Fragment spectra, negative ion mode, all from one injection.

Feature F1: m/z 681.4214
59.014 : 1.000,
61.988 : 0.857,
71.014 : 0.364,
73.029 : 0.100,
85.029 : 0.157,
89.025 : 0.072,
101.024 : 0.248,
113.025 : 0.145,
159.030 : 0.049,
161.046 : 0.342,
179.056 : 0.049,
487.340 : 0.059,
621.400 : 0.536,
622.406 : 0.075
The ion is C37H61O11-. Class: Steroids and steroid derivatives. Estimated probability 0.99. CE 27.5.
Peaks: 59.014: C2H3O2- | 71.014: C3H3O2- | 73.029: C3H5O2- | 85.029: C4H5O2- | 89.025: C3H5O3- | 101.024: C4H5O3- | 113.025: C5H5O3- | 159.030: C6H7O5- | 161.046: C6H9O5- | 179.056: C6H11O6- | 621.400: C35H57O9- (loss of C2H4O2)

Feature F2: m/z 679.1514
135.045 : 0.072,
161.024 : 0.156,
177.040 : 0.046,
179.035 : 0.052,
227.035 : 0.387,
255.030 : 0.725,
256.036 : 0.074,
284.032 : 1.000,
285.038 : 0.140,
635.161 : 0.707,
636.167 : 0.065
Ion C30H31O18-, likely [M-H]- of C30H32O18; structure open. Class: Flavonoids. Estimated probability 0.97. CE 27.5.
Possible structures for C30H32O18 [M-H]- (probability): Kaempferol 3-(6G-malonylneohesperidoside), CC1OC(OC2C(Oc3c(-c4ccc(O)cc4)oc4cc(O)cc(O)c4c3=O)OC(COC(=O)CC(=O)O)C(O)C2O)C(O)C(O)C1O (0.44) | something else (0.56)
Peaks: 135.045: C8H7O2- | 161.024: C9H5O3- | 177.040: C6H9O6- | 179.035: C9H7O4- | 227.035: C13H7O4- | 284.032: C15H8O6-• | 635.161: C29H31O16- (loss of CO2)

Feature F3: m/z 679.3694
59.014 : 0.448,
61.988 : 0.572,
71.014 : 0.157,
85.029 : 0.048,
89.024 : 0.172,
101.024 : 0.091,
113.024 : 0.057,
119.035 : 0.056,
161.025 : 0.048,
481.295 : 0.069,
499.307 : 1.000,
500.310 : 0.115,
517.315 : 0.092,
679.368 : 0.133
The ion is C36H55O12-. Estimated probability 1.00. CE 27.5.
Peaks: 59.014: C2H3O2- | 71.014: C3H3O2- | 85.029: C4H5O2- | 89.024: C3H5O3- | 101.024: C4H5O3- | 113.024: C5H5O3- | 119.035: C4H7O4- | 161.025: C9H5O3- | 481.295: C30H41O5- | 499.307: C30H43O6- | 679.368: precursor

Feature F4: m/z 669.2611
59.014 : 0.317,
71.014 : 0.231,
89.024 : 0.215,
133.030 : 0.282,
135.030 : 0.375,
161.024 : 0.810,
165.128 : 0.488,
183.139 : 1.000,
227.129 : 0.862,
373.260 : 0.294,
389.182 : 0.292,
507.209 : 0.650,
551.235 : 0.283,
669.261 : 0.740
The ion is C28H45O18-. Estimated probability 0.98. CE 27.5.
Peaks: 59.014: C2H3O2- | 71.014: C3H3O2- | 89.024: C3H5O3- | 133.030: C8H5O2- | 135.030: C4H7O5- | 161.024: C9H5O3- | 165.128: C11H17O- | 183.139: C11H19O2- | 227.129: C12H19O4- | 373.260: C20H37O6- | 389.182: C18H29O9- | 507.209: C22H35O13- | 551.235: C24H39O14- | 669.261: precursor

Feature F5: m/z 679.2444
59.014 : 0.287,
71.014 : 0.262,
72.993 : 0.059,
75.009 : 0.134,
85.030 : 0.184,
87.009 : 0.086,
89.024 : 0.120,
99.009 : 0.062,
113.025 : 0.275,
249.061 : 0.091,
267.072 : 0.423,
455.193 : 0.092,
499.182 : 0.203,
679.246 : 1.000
Ion C29H43O18-, likely [M-H]- of C29H44O18; structure open. Estimated probability 0.94. CE 27.5.
Peaks: 59.014: C2H3O2- | 71.014: C3H3O2- | 72.993: C2HO3- | 75.009: C2H3O3- | 85.030: C4H5O2- | 87.009: C3H3O3- | 89.024: C3H5O3- | 99.009: C4H3O3- | 113.025: C5H5O3- | 249.061: C9H13O8- | 267.072: C9H15O9- | 455.193: C22H31O10- | 499.182: C23H31O12- | 679.246: precursor

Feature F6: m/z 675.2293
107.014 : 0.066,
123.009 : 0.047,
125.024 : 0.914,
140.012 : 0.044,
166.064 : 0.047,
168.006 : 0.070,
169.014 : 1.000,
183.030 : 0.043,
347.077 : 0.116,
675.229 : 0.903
Ion C33H39O15-, likely [M-H]- of C33H40O15; structure open. Estimated probability 0.95. CE 27.5.
Peaks: 125.024: C6H5O3- | 169.014: C7H5O5- | 183.030: C8H7O5- | 347.077: C17H15O8- | 675.229: precursor

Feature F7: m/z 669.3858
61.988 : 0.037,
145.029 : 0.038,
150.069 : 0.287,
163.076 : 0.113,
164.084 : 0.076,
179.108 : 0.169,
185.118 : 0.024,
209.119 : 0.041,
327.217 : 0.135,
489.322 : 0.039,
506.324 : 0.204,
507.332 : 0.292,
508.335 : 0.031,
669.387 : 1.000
The ion is C35H57O12-. Estimated probability 0.98. CE 27.5.
Peaks: 145.029: C9H5O2- | 150.069: C9H10O2-• | 163.076: C10H11O2- | 164.084: C10H12O2-• | 179.108: C11H15O2- | 185.118: C10H17O3- | 209.119: C12H17O3- | 327.217: C18H31O5- | 489.322: C29H45O6- | 506.324: C29H46O7-• | 507.332: C29H47O7- | 669.387: precursor

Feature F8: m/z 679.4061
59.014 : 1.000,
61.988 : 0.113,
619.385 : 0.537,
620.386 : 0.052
The ion is C37H59O11-. Estimated probability 0.99. CE 27.5.
Peaks: 59.014: C2H3O2- | 619.385: C35H55O9- (loss of C2H4O2)

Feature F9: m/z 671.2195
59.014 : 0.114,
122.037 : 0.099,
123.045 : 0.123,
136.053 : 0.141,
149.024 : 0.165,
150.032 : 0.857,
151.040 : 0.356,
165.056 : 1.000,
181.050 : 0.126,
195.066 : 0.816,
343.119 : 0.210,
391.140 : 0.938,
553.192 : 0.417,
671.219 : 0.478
Ion C30H39O17-, likely [M-H]- of C30H40O17; structure open. Estimated probability 0.96. CE 27.5.
Peaks: 59.014: C2H3O2- | 123.045: C7H7O2- | 136.053: C8H8O2-• | 149.024: C8H5O3- | 150.032: C8H6O3-• | 151.040: C8H7O3- | 165.056: C9H9O3- | 181.050: C9H9O4- | 195.066: C10H11O4- | 343.119: C19H19O6- | 391.140: C20H23O8- | 671.219: precursor

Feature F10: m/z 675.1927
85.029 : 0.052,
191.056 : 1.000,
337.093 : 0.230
The ion is C32H35O16-. Estimated probability 0.99. CE 27.5.
Peaks: 85.029: C4H5O2- | 191.056: C7H11O6- | 337.093: C16H17O8-

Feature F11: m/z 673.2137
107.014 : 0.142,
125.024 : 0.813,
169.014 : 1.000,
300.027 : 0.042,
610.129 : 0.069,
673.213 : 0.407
Ion C33H37O15-, likely [M-H]- of C33H38O15; structure open. Estimated probability 0.96. CE 27.5.
Peaks: 125.024: C6H5O3- | 169.014: C7H5O5- | 673.213: precursor

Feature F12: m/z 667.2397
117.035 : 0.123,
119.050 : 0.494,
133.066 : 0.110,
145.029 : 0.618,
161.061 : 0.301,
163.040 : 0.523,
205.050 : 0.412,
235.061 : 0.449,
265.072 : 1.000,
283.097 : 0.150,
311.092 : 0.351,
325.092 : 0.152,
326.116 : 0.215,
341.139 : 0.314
Ion C35H39O13-, likely [M-H]- of C35H40O13; structure open. Estimated probability 0.99. CE 27.5.
Peaks: 117.035: C8H5O- | 119.050: C8H7O- | 133.066: C9H9O- | 145.029: C9H5O2- | 161.061: C10H9O2- | 163.040: C9H7O3- | 205.050: C11H9O4- | 235.061: C12H11O5- | 265.072: C13H13O6- | 283.097: C17H15O4- | 311.092: C18H15O5- | 326.116: C19H18O5-• | 341.139: C20H21O5-

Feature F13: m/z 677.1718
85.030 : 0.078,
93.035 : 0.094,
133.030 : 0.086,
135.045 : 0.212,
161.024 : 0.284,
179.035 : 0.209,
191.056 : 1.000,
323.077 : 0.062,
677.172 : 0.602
Ion C31H33O17-, likely [M-H]- of C31H34O17; structure open. Class: Organooxygen compounds. Estimated probability 0.99. CE 27.5.
Peaks: 85.030: C4H5O2- | 93.035: C6H5O- | 133.030: C8H5O2- | 135.045: C8H7O2- | 161.024: C9H5O3- | 179.035: C9H7O4- | 191.056: C7H11O6- | 677.172: precursor

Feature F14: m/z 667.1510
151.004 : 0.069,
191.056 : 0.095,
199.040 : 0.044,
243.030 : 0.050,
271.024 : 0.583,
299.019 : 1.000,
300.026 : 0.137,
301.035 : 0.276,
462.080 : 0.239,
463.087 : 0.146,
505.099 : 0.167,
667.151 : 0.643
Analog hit: 3-Glu-7-Rha Quercetin (NMR) | CC1OC(Oc2cc(O)c3c(=O)c(OC4OC(CO)C(O)C(O)C4O)c(-c4ccc(O)c(O)c4)oc3c2)C(O)C(O)C1O | [M-H]- | delta +58.0055 | +C2H2O2. Ion C29H31O18-, neutral C29H32O18. Treat the relationship as a lead only. CE 27.5.
Peaks: 301.035: C15H9O7- | 463.087: C21H19O12- | 505.099: C23H21O13- | 667.151: precursor

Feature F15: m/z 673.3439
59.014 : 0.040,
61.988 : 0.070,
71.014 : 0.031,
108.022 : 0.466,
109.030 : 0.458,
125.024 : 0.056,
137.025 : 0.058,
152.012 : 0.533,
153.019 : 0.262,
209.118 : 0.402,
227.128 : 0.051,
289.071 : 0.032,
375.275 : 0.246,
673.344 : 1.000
Formula only (level 4): ion C33H53O14-; adduct uncertain. CE 27.5.
Peaks: 59.014: C2H3O2- | 71.014: C3H3O2- | 108.022: C6H4O2-• | 109.030: C6H5O2- | 125.024: C6H5O3- | 137.025: C7H5O3- | 152.012: C7H4O4-• | 153.019: C7H5O4- | 209.118: C12H17O3- | 227.128: C12H19O4- | 289.071: C15H13O6- | 375.275: C20H39O6- | 673.344: precursor

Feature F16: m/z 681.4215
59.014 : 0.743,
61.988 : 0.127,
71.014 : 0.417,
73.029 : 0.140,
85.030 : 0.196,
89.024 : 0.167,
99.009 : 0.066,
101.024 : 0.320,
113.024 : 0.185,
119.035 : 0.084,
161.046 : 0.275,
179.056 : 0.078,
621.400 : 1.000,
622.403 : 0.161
The ion is C37H61O11-. Class: Steroids and steroid derivatives. Estimated probability 0.99. CE 27.5.
Peaks: 59.014: C2H3O2- | 71.014: C3H3O2- | 73.029: C3H5O2- | 85.030: C4H5O2- | 89.024: C3H5O3- | 99.009: C4H3O3- | 101.024: C4H5O3- | 113.024: C5H5O3- | 119.035: C4H7O4- | 161.046: C6H9O5- | 179.056: C6H11O6- | 621.400: C35H57O9- (loss of C2H4O2)

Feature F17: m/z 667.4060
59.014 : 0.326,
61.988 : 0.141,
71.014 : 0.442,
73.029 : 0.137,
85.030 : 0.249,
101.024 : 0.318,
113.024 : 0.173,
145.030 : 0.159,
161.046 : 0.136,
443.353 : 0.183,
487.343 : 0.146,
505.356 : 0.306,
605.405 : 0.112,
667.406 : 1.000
The ion is C36H59O11-. Estimated probability 1.00. CE 27.5.
Peaks: 59.014: C2H3O2- | 71.014: C3H3O2- | 73.029: C3H5O2- | 85.030: C4H5O2- | 101.024: C4H5O3- | 113.024: C5H5O3- | 145.030: C9H5O2- | 161.046: C6H9O5- | 443.353: C29H47O3- | 487.343: C30H47O5- | 505.356: C30H49O6- | 605.405: C35H57O8- (loss of CH2O3) | 667.406: precursor

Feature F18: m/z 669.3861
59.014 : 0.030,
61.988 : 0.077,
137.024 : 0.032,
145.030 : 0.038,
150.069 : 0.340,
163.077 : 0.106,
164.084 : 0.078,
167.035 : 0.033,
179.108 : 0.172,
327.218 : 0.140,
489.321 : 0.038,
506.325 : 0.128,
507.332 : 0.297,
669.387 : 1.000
The ion is C35H57O12-. Estimated probability 0.98. CE 27.5.
Peaks: 59.014: C2H3O2- | 137.024: C7H5O3- | 145.030: C9H5O2- | 150.069: C9H10O2-• | 163.077: C10H11O2- | 164.084: C10H12O2-• | 167.035: C8H7O4- | 179.108: C11H15O2- | 327.218: C18H31O5- | 506.325: C29H46O7-• | 507.332: C29H47O7- | 669.387: precursor

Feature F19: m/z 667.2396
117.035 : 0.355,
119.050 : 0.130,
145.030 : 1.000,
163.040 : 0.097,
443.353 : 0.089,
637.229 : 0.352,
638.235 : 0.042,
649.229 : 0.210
Ion C35H39O13-, likely [M-H]- of C35H40O13; structure open. Estimated probability 1.00. CE 27.5.
Peaks: 117.035: C8H5O- | 119.050: C8H7O- | 145.030: C9H5O2- | 163.040: C9H7O3- | 637.229: C34H37O12- (loss of CH2O) | 649.229: C35H37O12- (loss of H2O)

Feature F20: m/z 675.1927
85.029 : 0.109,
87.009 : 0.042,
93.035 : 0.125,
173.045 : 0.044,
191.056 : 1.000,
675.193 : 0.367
Ion C32H35O16-, likely [M-H]- of C32H36O16; structure open. Estimated probability 0.98. CE 27.5.
Possible structures for C32H36O16 [M-H]- (probability): O=C(OC1CC(O)(C(=O)O)CC(O)C1O)C1C(c2ccc(O)cc2)C(C(=O)OC2CC(O)(C(=O)O)CC(O)C2O)C1c1ccc(O)cc1 (in silico) (0.15) | something else (0.85)
Peaks: 85.029: C4H5O2- | 87.009: C3H3O3- | 93.035: C6H5O- | 173.045: C7H9O5- | 191.056: C7H11O6- | 675.193: precursor

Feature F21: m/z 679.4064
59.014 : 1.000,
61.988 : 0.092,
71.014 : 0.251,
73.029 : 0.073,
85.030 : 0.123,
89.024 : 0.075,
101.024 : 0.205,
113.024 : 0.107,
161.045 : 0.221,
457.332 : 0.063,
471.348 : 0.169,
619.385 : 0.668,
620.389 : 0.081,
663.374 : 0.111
The ion is C37H59O11-. Estimated probability 0.99. CE 27.5.
Peaks: 59.014: C2H3O2- | 71.014: C3H3O2- | 73.029: C3H5O2- | 85.030: C4H5O2- | 89.024: C3H5O3- | 101.024: C4H5O3- | 113.024: C5H5O3- | 161.045: C6H9O5- | 457.332: C29H45O4- | 471.348: C30H47O4- | 619.385: C35H55O9- (loss of C2H4O2) | 663.374: C36H55O11- (loss of CH4)

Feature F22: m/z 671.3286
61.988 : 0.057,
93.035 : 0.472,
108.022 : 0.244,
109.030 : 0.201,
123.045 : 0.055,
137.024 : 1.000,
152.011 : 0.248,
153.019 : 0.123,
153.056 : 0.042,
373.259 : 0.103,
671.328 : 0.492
Level 4: C33H52O14 | [M-H]-. CE 27.5.
Peaks: 93.035: C6H5O- | 108.022: C6H4O2-• | 109.030: C6H5O2- | 123.045: C7H7O2- | 137.024: C7H5O3- | 152.011: C7H4O4-• | 153.019: C7H5O4- | 153.056: C8H9O3- | 373.259: C20H37O6- | 671.328: precursor

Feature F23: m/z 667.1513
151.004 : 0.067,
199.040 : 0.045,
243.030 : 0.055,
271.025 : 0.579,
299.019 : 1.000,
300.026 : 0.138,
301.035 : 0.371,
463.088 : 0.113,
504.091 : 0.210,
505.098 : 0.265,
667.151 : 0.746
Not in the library, but it fragments like 3-Glu-7-Rha Quercetin (NMR) (CC1OC(Oc2cc(O)c3c(=O)c(OC4OC(CO)C(O)C(O)C4O)c(-c4ccc(O)c(O)c4)oc3c2)C(O)C(O)C1O) offset by +58.0055 = +C2H2O2. Formula C29H32O18, [M-H]-. CE 27.5.
Peaks: 301.035: C15H9O7- | 463.088: C21H19O12- | 504.091: C23H20O13-• | 505.098: C23H21O13- | 667.151: precursor

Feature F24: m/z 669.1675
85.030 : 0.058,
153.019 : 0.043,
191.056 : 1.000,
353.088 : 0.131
Ion formula probably C29H33O18-. Estimated probability 0.83. CE 27.5.
Peaks: 85.030: C4H5O2- | 153.019: C7H5O4- | 191.056: C7H11O6- | 353.088: C16H17O9-

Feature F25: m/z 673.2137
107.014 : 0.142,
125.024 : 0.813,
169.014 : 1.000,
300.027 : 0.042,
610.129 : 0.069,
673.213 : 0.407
Ion C33H37O15-, likely [M-H]- of C33H38O15; structure open. Estimated probability 0.96. CE 27.5.
Peaks: 125.024: C6H5O3- | 169.014: C7H5O5- | 673.213: precursor

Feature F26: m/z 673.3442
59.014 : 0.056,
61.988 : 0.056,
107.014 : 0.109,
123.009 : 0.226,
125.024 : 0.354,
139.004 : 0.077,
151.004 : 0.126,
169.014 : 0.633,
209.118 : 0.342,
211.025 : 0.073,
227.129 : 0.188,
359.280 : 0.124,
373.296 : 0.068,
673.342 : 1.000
Ion formula probably C33H53O14-. Estimated probability 0.63. CE 27.5.
Peaks: 59.014: C2H3O2- | 125.024: C6H5O3- | 169.014: C7H5O5- | 209.118: C12H17O3- | 211.025: C9H7O6- | 227.129: C12H19O4- | 359.280: C20H39O5- | 373.296: C21H41O5- | 673.342: precursor

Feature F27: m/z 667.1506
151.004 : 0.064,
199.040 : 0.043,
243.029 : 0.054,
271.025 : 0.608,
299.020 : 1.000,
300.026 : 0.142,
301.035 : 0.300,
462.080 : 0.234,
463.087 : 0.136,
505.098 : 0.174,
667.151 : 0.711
Ion C29H31O18-, likely [M-H]- of C29H32O18; structure open. Class: Flavonoids. Estimated probability 0.99. CE 27.5.
Possible structures for C29H32O18 [M-H]- (probability): CC(=O)OCC1OC(Oc2c(-c3ccc(O)c(O)c3)oc3cc(OC4OC(CO)C(O)C(O)C4O)cc(O)c3c2=O)C(O)C(O)C1O (in silico) (0.12) | CC(=O)OC1C(Oc2c(-c3ccc(O)c(O)c3)oc3cc(OC4OC(CO)C(O)C(O)C4O)cc(O)c3c2=O)OC(CO)C(O)C1O (in silico) (0.06) | something else (0.82)
Peaks: 199.040: C12H7O3- | 243.029: C13H7O5- | 301.035: C15H9O7- | 462.080: C21H18O12-• | 505.098: C23H21O13- | 667.151: precursor

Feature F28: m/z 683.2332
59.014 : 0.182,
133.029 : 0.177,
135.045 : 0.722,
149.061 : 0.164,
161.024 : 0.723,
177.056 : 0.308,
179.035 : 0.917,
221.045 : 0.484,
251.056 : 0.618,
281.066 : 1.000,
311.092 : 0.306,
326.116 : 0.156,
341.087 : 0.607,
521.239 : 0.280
Level 3: related to the [M+HCOO]- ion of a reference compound, O=C(CCc1ccc(O)cc1)CC(CCc1ccc(O)cc1)OC1OC(COC(=O)C=Cc2ccc(O)cc2)C(O)C(O)C1O, with +O (+15.9949 Da). That gives C34H38O12 ([M+HCOO]-). The link is tentative. CE 27.5.
Peaks: 133.029: C8H5O2- | 135.045: C8H7O2- | 149.061: C9H9O2- | 161.024: C9H5O3- | 177.056: C10H9O3- | 179.035: C9H7O4- | 221.045: C11H9O5- | 251.056: C12H11O6- | 281.066: C13H13O7- | 341.087: C15H17O9-

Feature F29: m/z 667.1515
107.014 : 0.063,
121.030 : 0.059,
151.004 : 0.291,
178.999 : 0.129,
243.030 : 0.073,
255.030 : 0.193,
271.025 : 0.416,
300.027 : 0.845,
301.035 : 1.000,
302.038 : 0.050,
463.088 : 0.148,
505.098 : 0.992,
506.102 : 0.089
Ion C29H31O18-, likely [M-H]- of C29H32O18; structure open. Class: Flavonoids. Estimated probability 0.99. CE 27.5.
Peaks: 121.030: C7H5O2- | 243.030: C13H7O5- | 300.027: C15H8O7-• | 301.035: C15H9O7- | 463.088: C21H19O12- | 505.098: C23H21O13-

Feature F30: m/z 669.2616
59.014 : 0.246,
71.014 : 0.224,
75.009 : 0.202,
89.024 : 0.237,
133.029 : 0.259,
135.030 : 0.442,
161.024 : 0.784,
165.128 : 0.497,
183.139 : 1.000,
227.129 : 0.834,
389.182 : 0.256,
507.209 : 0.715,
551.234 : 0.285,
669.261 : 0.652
Ion C28H45O18-, likely [M-H]- of C28H46O18; structure open. Estimated probability 0.94. CE 27.5.
Peaks: 59.014: C2H3O2- | 71.014: C3H3O2- | 75.009: C2H3O3- | 89.024: C3H5O3- | 133.029: C8H5O2- | 135.030: C4H7O5- | 161.024: C9H5O3- | 165.128: C11H17O- | 183.139: C11H19O2- | 227.129: C12H19O4- | 389.182: C18H29O9- | 507.209: C22H35O13- | 551.234: C24H39O14- | 669.261: precursor

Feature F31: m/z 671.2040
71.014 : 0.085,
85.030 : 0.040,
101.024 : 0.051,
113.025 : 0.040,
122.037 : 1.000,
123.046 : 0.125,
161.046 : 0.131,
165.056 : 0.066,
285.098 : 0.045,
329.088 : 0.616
The ion is best explained as C26H39O20-. CE 27.5.
Peaks: 71.014: C3H3O2- | 85.030: C4H5O2- | 101.024: C4H5O3- | 113.025: C5H5O3- | 122.037: C7H6O2-• | 123.046: C7H7O2- | 161.046: C6H9O5- | 165.056: C9H9O3- | 285.098: C13H17O7- | 329.088: C14H17O9-

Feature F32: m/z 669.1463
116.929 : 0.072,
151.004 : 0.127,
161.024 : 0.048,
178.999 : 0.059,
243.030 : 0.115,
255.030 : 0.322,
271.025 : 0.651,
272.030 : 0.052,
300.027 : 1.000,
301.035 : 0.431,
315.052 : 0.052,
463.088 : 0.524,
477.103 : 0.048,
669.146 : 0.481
Ion C32H29O16-, likely [M-H]- of C32H30O16; structure open. Class: Flavonoids. Estimated probability 1.00. CE 27.5.
Possible structures for C32H30O16 [M-H]- (probability): COc1cc(C=CC(=O)OCC2OC(Oc3c(-c4ccc(O)c(O)c4)oc4cc(O)cc(O)c4c3=O)C(O)C(O)C2O)cc(OC)c1O (0.49) | COc1cc(C=CC(=O)OC2C(Oc3c(-c4ccc(O)c(O)c4)oc4cc(O)cc(O)c4c3=O)OC(CO)C(O)C2O)cc(OC)c1O (0.04) | something else (0.47)
Peaks: 161.024: C9H5O3- | 243.030: C13H7O5- | 300.027: C15H8O7-• | 315.052: C16H11O7- | 463.088: C21H19O12- | 477.103: C22H21O12- | 669.146: precursor

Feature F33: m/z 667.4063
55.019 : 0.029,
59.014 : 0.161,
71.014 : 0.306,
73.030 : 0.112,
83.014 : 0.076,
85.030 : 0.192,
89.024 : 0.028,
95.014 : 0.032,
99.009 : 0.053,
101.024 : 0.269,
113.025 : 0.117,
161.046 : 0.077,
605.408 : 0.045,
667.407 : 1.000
Ion C36H59O11-, likely [M-H]- of C36H60O11; structure open. Estimated probability 0.99. CE 27.5.
Peaks: 55.019: C3H3O- | 59.014: C2H3O2- | 71.014: C3H3O2- | 73.030: C3H5O2- | 83.014: C4H3O2- | 85.030: C4H5O2- | 89.024: C3H5O3- | 95.014: C5H3O2- | 99.009: C4H3O3- | 101.024: C4H5O3- | 113.025: C5H5O3- | 161.046: C6H9O5- | 605.408: C35H57O8- (loss of CH2O3) | 667.407: precursor

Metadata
Study organism: Rosa multiflora
Acquired on: Q Exactive
Study: Reference metabolome of Rosa multiflora, several tissues, redundant spectra removed
